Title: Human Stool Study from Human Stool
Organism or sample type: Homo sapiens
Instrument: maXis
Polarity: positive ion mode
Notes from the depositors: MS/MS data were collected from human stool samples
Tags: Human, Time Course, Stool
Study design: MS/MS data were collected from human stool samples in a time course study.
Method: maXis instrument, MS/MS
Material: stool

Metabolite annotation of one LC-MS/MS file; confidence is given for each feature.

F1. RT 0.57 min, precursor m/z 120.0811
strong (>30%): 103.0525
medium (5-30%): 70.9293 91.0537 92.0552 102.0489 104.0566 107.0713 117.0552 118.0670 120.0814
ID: Peaks explained: 103.0525 C8H7+, 91.0537 C7H7+. The ion is C8H10N+. Possibly formed in the source. (p = 1.00)

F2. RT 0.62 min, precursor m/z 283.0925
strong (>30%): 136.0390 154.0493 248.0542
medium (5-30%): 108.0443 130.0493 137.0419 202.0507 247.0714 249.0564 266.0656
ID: Assigned ions: 248.0542 C12H10NO5+, 154.0493 C7H8NO3+, 136.0390 C7H6NO2+, 130.0493 C5H8NO3+. Ion C12H15N2O6+, likely [M+H]+ of C12H14N2O6; structure open. Likely class: Carboxylic acids and derivatives. (p = 0.98)

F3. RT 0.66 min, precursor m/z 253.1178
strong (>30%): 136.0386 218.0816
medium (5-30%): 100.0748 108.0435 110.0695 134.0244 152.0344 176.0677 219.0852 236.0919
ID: Ion C12H17N2O4+, likely [M+H]+ of C12H16N2O4; structure open. Likely class: Benzene and substituted derivatives. (p = 0.96).
Structure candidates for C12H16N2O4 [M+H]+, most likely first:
5-(5-aminopentanoylamino)-2-hydroxybenzoic acid, NCCCCC(=O)Nc1ccc(O)c(C(=O)O)c1 (50%)
5-(4-aminopentanoylamino)-2-hydroxybenzoic acid, CC(N)CCC(=O)Nc1ccc(O)c(C(=O)O)c1 (4%)
other (46%)

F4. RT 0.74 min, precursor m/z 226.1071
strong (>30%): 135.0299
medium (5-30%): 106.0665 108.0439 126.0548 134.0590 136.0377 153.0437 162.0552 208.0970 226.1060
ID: Fragments: 162.0552 C9H8NO2+, 126.0548 C6H8NO2+. Ion C11H16NO4+, likely [M+H]+ of C11H15NO4; structure open. Likely class: Benzene and substituted derivatives. (p = 0.94)

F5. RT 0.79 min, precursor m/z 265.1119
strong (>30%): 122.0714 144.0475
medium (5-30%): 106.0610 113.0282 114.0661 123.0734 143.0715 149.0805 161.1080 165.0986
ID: The ion is C12H17N4OS+. (p = 1.00)

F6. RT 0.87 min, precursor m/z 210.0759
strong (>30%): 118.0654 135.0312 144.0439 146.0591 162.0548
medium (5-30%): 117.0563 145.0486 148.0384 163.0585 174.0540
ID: Ion C10H12NO4+, likely [M+H]+ of C10H11NO4; structure open. (p = 0.77)

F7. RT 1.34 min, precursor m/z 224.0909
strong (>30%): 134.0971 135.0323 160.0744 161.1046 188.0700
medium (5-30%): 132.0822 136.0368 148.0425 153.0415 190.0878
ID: Ion C11H14NO4+, likely [M+H]+ of C11H13NO4; structure open. (p = 0.71).
Structure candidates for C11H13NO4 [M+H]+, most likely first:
4-hydroxy-3-[[(2S)-oxetan-2-yl]methylamino]benzoic acid, O=C(O)c1ccc(O)c(NCC2CCO2)c1 (19%)
2-(3-carboxy-2-methylpropyl)pyridine-3-carboxylic acid, CC(CC(=O)O)Cc1ncccc1C(=O)O (4%)
other (77%)

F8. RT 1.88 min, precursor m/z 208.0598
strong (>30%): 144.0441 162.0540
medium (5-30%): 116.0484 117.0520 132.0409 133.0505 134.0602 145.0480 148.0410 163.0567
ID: Fragment formulas: 162.0540 C9H8NO2+, 144.0441 C9H6NO+. Ion C10H10NO4+, likely [M+H]+ of C10H9NO4; structure open. (p = 0.97).
Structure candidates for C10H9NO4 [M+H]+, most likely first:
2-(7-hydroxy-2-oxo-1,3-dihydroindol-3-yl)acetic acid, O=C(O)CC1C(=O)Nc2c(O)cccc21 (14%)
2-(6-hydroxy-2-oxo-1,3-dihydroindol-3-yl)acetic acid, O=C(O)CC1C(=O)Nc2cc(O)ccc21 (5%)
2-(5-hydroxy-2-oxo-1,3-dihydroindol-3-yl)acetic acid, O=C(O)CC1C(=O)Nc2ccc(O)cc21 (in silico) (3%)
other (78%)
